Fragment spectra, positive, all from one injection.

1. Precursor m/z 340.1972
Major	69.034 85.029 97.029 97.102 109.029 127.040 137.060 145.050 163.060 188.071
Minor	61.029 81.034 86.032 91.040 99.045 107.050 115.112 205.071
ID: C14H30NO8+; most likely C14H26O8 as [M+NH4]+. No structure assigned. Elutes at 10.8 min.
Assigned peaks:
  61.029 C2H5O2+
  69.034 C4H5O+
  81.034 C5H5O+
  85.029 C4H5O2+
  91.040 C3H7O3+
  97.029 C5H5O2+
  97.102 C7H13+
  99.045 C5H7O2+
  107.050 C7H7O+
  109.029 C6H5O2+
  115.112 C7H15O+
  127.040 C6H7O3+
  137.060 C8H9O2+
  145.050 C6H9O4+
  163.060 C6H11O5+
Ranked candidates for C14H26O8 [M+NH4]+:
  CCCCCCC(OC1OC(CO)C(O)C(O)C1O)C(=O)O (in silico) (13%)
  none of these (87%)

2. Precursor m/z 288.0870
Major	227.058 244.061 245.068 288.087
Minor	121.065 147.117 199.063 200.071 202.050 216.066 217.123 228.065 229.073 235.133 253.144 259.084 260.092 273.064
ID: C15H14NO5+; most likely C15H13NO5 as [M+H]+. No structure assigned. Elutes at 10.7 min.
Assigned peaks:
  121.065 C8H9O+
  199.063 C12H9NO2+•
  200.071 C12H10NO2+
  202.050 C11H8NO3+
  216.066 C12H10NO3+
  227.058 C13H9NO3+•
  244.061 C13H10NO4+
  259.084 C14H13NO4+•
  273.064 C14H11NO5+•
  288.087 C15H14NO5+ (precursor)

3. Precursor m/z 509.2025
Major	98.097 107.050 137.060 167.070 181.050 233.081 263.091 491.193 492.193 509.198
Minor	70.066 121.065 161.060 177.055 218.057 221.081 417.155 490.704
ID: C25H33O11+; most likely C25H32O11 as [M+H]+. No structure assigned. Elutes at 11.2 min.
Assigned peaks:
  107.050 C7H7O+
  137.060 C8H9O2+
  161.060 C10H9O2+
  167.070 C9H11O3+
  177.055 C10H9O3+
  181.050 C9H9O4+
  417.155 C22H25O8+
  491.193 C25H31O10+
  509.198 C25H33O11+ (precursor)

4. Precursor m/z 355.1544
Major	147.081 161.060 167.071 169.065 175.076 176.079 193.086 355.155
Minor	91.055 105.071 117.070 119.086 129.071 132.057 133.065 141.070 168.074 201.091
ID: The ion is C21H23O5+. Elutes at 11.1 min.
Assigned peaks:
  105.071 C8H9+
  119.086 C9H11+
  133.065 C9H9O+
  141.070 C11H9+
  147.081 C10H11O+
  161.060 C10H9O2+
  167.071 C9H11O3+
  169.065 C12H9O+
  175.076 C11H11O2+
  193.086 C11H13O3+
  201.091 C13H13O2+
  355.155 C21H23O5+ (precursor)

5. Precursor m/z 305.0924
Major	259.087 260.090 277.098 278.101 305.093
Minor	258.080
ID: The ion is C18H13N2O3+. Elutes at 10.9 min.
Assigned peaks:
  259.087 C17H11N2O+
  277.098 C17H13N2O2+
  305.093 C18H13N2O3+ (precursor)

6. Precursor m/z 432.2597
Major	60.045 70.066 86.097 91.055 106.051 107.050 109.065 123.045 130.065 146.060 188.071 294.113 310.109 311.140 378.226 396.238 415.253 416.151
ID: C21H38NO8+; most likely C21H37NO8 as [M+H]+. No structure assigned. Elutes at 10.7 min.
Assigned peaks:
  60.045 C2H6NO+
  70.066 C4H8N+
  86.097 C5H12N+
  91.055 C7H7+
  106.051 C3H8NO3+
  107.050 C7H7O+
  109.065 C7H9O+
  123.045 C7H7O2+
  130.065 C9H8N+
  146.060 C9H8NO+
  188.071 C11H10NO2+

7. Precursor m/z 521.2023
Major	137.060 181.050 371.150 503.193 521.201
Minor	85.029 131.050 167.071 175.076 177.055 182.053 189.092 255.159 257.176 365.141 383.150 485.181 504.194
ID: C26H33O11+; most likely C26H32O11 as [M+H]+. No structure assigned. Elutes at 11.1 min.
Assigned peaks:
  85.029 C4H5O2+
  131.050 C9H7O+
  137.060 C8H9O2+
  167.071 C9H11O3+
  175.076 C11H11O2+
  177.055 C10H9O3+
  181.050 C9H9O4+
  189.092 C12H13O2+
  257.176 C14H25O4+
  371.150 C21H23O6+
  383.150 C22H23O6+
  503.193 C26H31O10+
  521.201 C26H33O11+ (precursor)

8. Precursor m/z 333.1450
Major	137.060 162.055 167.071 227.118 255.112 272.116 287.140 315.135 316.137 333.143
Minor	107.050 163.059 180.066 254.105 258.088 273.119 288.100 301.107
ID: The ion is C17H21N2O5+. Elutes at 11.2 min.
Assigned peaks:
  107.050 C7H7O+
  137.060 C8H9O2+
  162.055 C9H8NO2+
  167.071 C9H11O3+
  180.066 C9H10NO3+
  227.118 C14H15N2O+
  272.116 C15H16N2O3+•
  287.140 C16H19N2O3+
  315.135 C17H19N2O4+
  333.143 C17H21N2O5+ (precursor)

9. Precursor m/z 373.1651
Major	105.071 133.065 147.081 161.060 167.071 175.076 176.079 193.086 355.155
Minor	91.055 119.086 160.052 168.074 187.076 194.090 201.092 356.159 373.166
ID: The ion is C21H25O6+. Elutes at 11.1 min.
Assigned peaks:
  91.055 C7H7+
  105.071 C8H9+
  119.086 C9H11+
  133.065 C9H9O+
  147.081 C10H11O+
  161.060 C10H9O2+
  167.071 C9H11O3+
  175.076 C11H11O2+
  187.076 C12H11O2+
  193.086 C11H13O3+
  201.092 C13H13O2+
  355.155 C21H23O5+
  373.166 C21H25O6+ (precursor)
Ranked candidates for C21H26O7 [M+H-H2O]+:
  COc1cc(CC(CO)c2cc(C=CCO)cc(OC)c2O)cc(OC)c1O (in silico) (10%)
  none of these (90%)

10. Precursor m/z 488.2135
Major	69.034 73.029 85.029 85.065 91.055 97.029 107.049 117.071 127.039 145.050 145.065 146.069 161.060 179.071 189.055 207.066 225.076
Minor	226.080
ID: C22H34NO11+; most likely C22H30O11 as [M+NH4]+. No structure assigned. Elutes at 11.0 min.
Assigned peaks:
  69.034 C4H5O+
  73.029 C3H5O2+
  85.029 C4H5O2+
  85.065 C5H9O+
  91.055 C7H7+
  97.029 C5H5O2+
  107.049 C7H7O+
  117.071 C9H9+
  127.039 C6H7O3+
  145.050 C6H9O4+
  145.065 C10H9O+
  161.060 C10H9O2+
  179.071 C10H11O3+
  189.055 C11H9O3+
  207.066 C11H11O4+
  225.076 C11H13O5+

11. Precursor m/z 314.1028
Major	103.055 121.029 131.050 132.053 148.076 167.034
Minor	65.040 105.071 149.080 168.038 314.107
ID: C17H16NO5+; most likely C17H15NO5 as [M+H]+. No structure assigned. Elutes at 11.0 min.
Assigned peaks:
  103.055 C8H7+
  121.029 C7H5O2+
  131.050 C9H7O+
  148.076 C9H10NO+
  167.034 C8H7O4+
  314.107 C17H16NO5+ (precursor)

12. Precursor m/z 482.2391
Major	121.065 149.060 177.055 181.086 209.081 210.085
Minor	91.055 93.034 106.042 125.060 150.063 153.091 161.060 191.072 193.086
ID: C24H36NO9+; most likely C24H32O9 as [M+NH4]+. No structure assigned. Elutes at 10.7 min.
Assigned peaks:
  93.034 C6H5O+
  121.065 C8H9O+
  149.060 C9H9O2+
  153.091 C9H13O2+
  177.055 C10H9O3+
  181.086 C10H13O3+
  209.081 C11H13O4+

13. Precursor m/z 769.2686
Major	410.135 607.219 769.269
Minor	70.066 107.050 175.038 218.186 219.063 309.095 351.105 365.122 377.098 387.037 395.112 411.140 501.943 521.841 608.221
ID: C37H46NaO16+; most likely C37H46O16 as [M+Na]+. No structure assigned. Elutes at 11.0 min.
Assigned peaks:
  107.050 C7H7O+
  175.038 C8H8NaO3+
  219.063 C10H12NaO4+
  365.122 C16H22NaO8+
  387.037 C18H11O10+
  395.112 C20H20NaO7+
  410.135 C21H23NaO7+•
  607.219 C31H36NaO11+
  769.269 C37H46NaO16+ (precursor)
Ranked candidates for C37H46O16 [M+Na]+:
  COc1cc(C2OCC3C(c4cc(OC)c(OC(CO)C(O)c5ccc(OC6OC(CO)C(O)C(O)C6O)c(OC)c5)c(OC)c4)OCC23)ccc1O (in silico) (14%)
  COc1cc(C2OC(c3cc(OC)c(OC(CO)C(O)c4ccc(OC5OC(CO)C(O)C(O)C5O)c(OC)c4)c(OC)c3)C3COCC23)ccc1O (4%)
  none of these (82%)

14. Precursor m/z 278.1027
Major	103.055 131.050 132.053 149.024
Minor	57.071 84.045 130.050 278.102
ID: The ion is C14H16NO5+. Elutes at 10.7 min.
Assigned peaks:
  84.045 C4H6NO+
  103.055 C8H7+
  130.050 C5H8NO3+
  131.050 C9H7O+
  149.024 C8H5O3+
  278.102 C14H16NO5+ (precursor)

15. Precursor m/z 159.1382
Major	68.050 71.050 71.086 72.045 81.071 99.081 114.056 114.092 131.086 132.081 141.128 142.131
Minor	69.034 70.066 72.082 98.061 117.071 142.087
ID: C9H19O2+; most likely C9H18O2 as [M+H]+. No structure assigned. Elutes at 11.0 min.
Assigned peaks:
  69.034 C4H5O+
  71.050 C4H7O+
  71.086 C5H11+
  81.071 C6H9+
  99.081 C6H11O+
  141.128 C9H17O+
Ranked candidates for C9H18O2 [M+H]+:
  1-hydroxynonan-4-one, CCCCCC(=O)CCCO (19%)
  none of these (81%)

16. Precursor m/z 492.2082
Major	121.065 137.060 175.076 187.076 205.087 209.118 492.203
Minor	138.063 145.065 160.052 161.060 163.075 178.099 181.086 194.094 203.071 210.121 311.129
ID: C21H34NO12+ fits the precursor and fragments; [M+NH4]+ of C21H30O12. Structure not assigned. Elutes at 11.1 min.
Assigned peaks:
  121.065 C8H9O+
  137.060 C8H9O2+
  145.065 C10H9O+
  161.060 C10H9O2+
  163.075 C10H11O2+
  175.076 C11H11O2+
  181.086 C10H13O3+
  187.076 C12H11O2+
  203.071 C12H11O3+
  205.087 C12H13O3+
  209.118 C12H17O3+
  311.129 C19H19O4+

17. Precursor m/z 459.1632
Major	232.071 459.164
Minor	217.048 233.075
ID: C22H28NaO9+; most likely C22H28O9 as [M+Na]+. No structure assigned. Elutes at 10.7 min.
Assigned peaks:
  217.048 C10H10NaO4+
  232.071 C11H13NaO4+•
  459.164 C22H28NaO9+ (precursor)
Ranked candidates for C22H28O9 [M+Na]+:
  COc1cc(C(O)C(CO)Oc2c(OC)cc(C=CCO)cc2OC)cc(OC)c1O (49%)
  none of these (51%)

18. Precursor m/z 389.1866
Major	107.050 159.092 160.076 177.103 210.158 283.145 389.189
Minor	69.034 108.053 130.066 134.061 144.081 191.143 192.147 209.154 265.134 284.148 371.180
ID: Ion formula probably C24H25N2O3+. Elutes at 10.6 min.
Assigned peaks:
  69.034 C4H5O+
  107.050 C7H7O+
  130.066 C9H8N+
  144.081 C10H10N+
  159.092 C10H11N2+
  160.076 C10H10NO+
  177.103 C10H13N2O+
  191.143 C13H19O+
  265.134 C17H17N2O+
  283.145 C17H19N2O2+
  389.189 C24H25N2O3+ (precursor)

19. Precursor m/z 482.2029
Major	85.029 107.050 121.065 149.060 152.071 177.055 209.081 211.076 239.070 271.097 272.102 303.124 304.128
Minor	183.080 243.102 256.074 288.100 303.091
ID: C23H32NO10+; most likely C23H28O10 as [M+NH4]+. No structure assigned. Elutes at 10.9 min.
Assigned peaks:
  85.029 C4H5O2+
  107.050 C7H7O+
  121.065 C8H9O+
  149.060 C9H9O2+
  152.071 C8H10NO2+
  177.055 C10H9O3+
  209.081 C11H13O4+
  211.076 C14H11O2+
  243.102 C15H15O3+
  271.097 C16H15O4+
  303.124 C17H19O5+

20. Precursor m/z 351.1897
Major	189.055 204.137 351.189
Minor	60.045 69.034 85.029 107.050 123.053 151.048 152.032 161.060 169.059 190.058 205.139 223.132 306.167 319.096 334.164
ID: C16H28N2NaO5+; most likely C16H28N2O5 as [M+Na]+. No structure assigned. Likely class: Carboxylic acids and derivatives. Elutes at 11.0 min.
Assigned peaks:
  60.045 C2H6NO+
  69.034 C4H5O+
  85.029 C4H5O2+
  107.050 C7H7O+
  123.053 C4H8N2NaO+
  151.048 C5H8N2NaO2+
  152.032 C5H7NNaO3+
  161.060 C10H9O2+
  169.059 C5H10N2NaO3+
  189.055 C11H9O3+
  204.137 C11H19NNaO+
  223.132 C11H20NaO3+
  334.164 C16H25NNaO5+
  351.189 C16H28N2NaO5+ (precursor)

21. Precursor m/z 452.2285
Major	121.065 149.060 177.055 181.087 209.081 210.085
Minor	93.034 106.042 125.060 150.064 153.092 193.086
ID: C23H34NO8+; most likely C23H30O8 as [M+NH4]+. No structure assigned. Elutes at 10.9 min.
Assigned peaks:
  93.034 C6H5O+
  121.065 C8H9O+
  125.060 C7H9O2+
  149.060 C9H9O2+
  153.092 C9H13O2+
  177.055 C10H9O3+
  181.087 C10H13O3+
  209.081 C11H13O4+
Ranked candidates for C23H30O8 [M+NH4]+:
  Myristicanol A, COc1cc(C(O)C(C)Oc2c(OC)cc(C=CCO)cc2OC)cc(OC)c1OC (15%)
  COc1cc(C(OC)C(C)Oc2c(OC)cc(C=CCO)cc2OC)cc(OC)c1O (in silico) (8%)
  none of these (77%)

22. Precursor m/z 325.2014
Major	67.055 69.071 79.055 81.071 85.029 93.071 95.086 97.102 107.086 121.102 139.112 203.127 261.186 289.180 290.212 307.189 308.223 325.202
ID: The ion is C18H29O5+. Elutes at 10.7 min.
Assigned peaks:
  67.055 C5H7+
  69.071 C5H9+
  79.055 C6H7+
  81.071 C6H9+
  85.029 C4H5O2+
  93.071 C7H9+
  95.086 C7H11+
  97.102 C7H13+
  107.086 C8H11+
  121.102 C9H13+
  139.112 C9H15O+
  261.186 C17H25O2+
  289.180 C18H25O3+
  325.202 C18H29O5+ (precursor)

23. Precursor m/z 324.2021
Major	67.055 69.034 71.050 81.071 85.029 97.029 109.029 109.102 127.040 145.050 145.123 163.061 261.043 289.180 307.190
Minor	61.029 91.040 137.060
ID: C14H30NO7+; most likely C14H26O7 as [M+NH4]+. No structure assigned. Elutes at 10.9 min.
Assigned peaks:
  61.029 C2H5O2+
  67.055 C5H7+
  69.034 C4H5O+
  71.050 C4H7O+
  81.071 C6H9+
  85.029 C4H5O2+
  91.040 C3H7O3+
  97.029 C5H5O2+
  109.029 C6H5O2+
  109.102 C8H13+
  127.040 C6H7O3+
  137.060 C8H9O2+
  145.050 C6H9O4+
  145.123 C8H17O2+
  163.061 C6H11O5+

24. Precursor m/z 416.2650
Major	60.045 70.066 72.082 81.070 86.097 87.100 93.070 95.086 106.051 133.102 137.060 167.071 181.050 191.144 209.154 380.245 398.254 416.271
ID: C21H38NO7+; most likely C21H37NO7 as [M+H]+. No structure assigned. Elutes at 10.6 min.
Assigned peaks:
  60.045 C2H6NO+
  70.066 C4H8N+
  72.082 C4H10N+
  81.070 C6H9+
  86.097 C5H12N+
  93.070 C7H9+
  95.086 C7H11+
  106.051 C3H8NO3+
  133.102 C10H13+
  137.060 C8H9O2+
  167.071 C9H11O3+
  181.050 C9H9O4+
  191.144 C13H19O+
  209.154 C13H21O2+
  380.245 C21H34NO5+
  416.271 C21H38NO7+ (precursor)

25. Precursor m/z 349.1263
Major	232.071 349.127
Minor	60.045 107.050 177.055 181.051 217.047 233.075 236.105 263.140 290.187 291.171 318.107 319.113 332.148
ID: C16H22NaO7+; most likely C16H22O7 as [M+Na]+. No structure assigned. Elutes at 11.1 min.
Assigned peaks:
  107.050 C7H7O+
  177.055 C10H9O3+
  217.047 C10H10NaO4+
  232.071 C11H13NaO4+•
  349.127 C16H22NaO7+ (precursor)
Ranked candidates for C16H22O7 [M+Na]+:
  COc1cc(C=CCO)cc(OC)c1OC(CO)COC(C)=O (in silico) (7%)
  COC(=O)C(C)(O)COc1c(OC)cc(C=CCO)cc1OC (in silico) (3%)
  none of these (90%)

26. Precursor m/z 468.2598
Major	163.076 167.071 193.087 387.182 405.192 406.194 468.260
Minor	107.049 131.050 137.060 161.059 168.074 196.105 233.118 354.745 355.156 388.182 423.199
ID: C24H38NO8+; most likely C24H34O8 as [M+NH4]+. No structure assigned. Elutes at 10.7 min.
Assigned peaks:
  131.050 C9H7O+
  137.060 C8H9O2+
  163.076 C10H11O2+
  167.071 C9H11O3+
  193.087 C11H13O3+
  355.156 C21H23O5+
  387.182 C22H27O6+
  405.192 C22H29O7+
  468.260 C24H38NO8+ (precursor)
Ranked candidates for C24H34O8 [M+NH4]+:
  COCC(Cc1cc(OC)c(O)c(OC)c1)C(COC)Cc1cc(OC)c(O)c(OC)c1 (in silico) (15%)
  none of these (85%)

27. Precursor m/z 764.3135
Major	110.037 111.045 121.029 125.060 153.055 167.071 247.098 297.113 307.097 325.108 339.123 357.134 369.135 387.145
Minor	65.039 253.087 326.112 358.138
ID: C37H50NO16+; most likely C37H46O16 as [M+NH4]+. No structure assigned. Elutes at 10.9 min.
Assigned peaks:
  65.039 C5H5+
  110.037 C6H6O2+•
  111.045 C6H7O2+
  121.029 C7H5O2+
  125.060 C7H9O2+
  153.055 C8H9O3+
  167.071 C9H11O3+
  247.098 C14H15O4+
  253.087 C16H13O3+
  325.108 C19H17O5+
  339.123 C20H19O5+
  357.134 C20H21O6+
  369.135 C21H21O6+

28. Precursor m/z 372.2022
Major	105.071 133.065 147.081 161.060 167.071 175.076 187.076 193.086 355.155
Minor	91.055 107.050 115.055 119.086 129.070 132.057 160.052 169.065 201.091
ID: C18H30NO7+; most likely C18H26O7 as [M+NH4]+. No structure assigned. Elutes at 11.1 min.
Assigned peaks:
  91.055 C7H7+
  105.071 C8H9+
  115.055 C9H7+
  119.086 C9H11+
  129.070 C10H9+
  133.065 C9H9O+
  147.081 C10H11O+
  161.060 C10H9O2+
  167.071 C9H11O3+
  175.076 C11H11O2+
  187.076 C12H11O2+
  193.086 C11H13O3+
  201.091 C13H13O2+

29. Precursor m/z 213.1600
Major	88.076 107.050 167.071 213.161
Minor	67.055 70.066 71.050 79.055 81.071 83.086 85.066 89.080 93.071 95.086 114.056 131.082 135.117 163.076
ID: C11H21N2O2+; most likely C11H20N2O2 as [M+H]+. No structure assigned. Elutes at 10.9 min.
Assigned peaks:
  67.055 C5H7+
  70.066 C4H8N+
  71.050 C4H7O+
  79.055 C6H7+
  81.071 C6H9+
  83.086 C6H11+
  85.066 C5H9O+
  88.076 C4H10NO+
  93.071 C7H9+
  95.086 C7H11+
  107.050 C7H7O+
  114.056 C5H8NO2+
  131.082 C5H11N2O2+
  135.117 C10H15+
  213.161 C11H21N2O2+ (precursor)
Ranked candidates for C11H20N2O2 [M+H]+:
  N-cyclohexylmorpholine-4-carboxamide, O=C(NC1CCCCC1)N1CCOCC1 (15%)
  none of these (85%)

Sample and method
Organism or sample type: Cyrtopodium glutiniferum
Instrument: Q Exactive Plus
Preparation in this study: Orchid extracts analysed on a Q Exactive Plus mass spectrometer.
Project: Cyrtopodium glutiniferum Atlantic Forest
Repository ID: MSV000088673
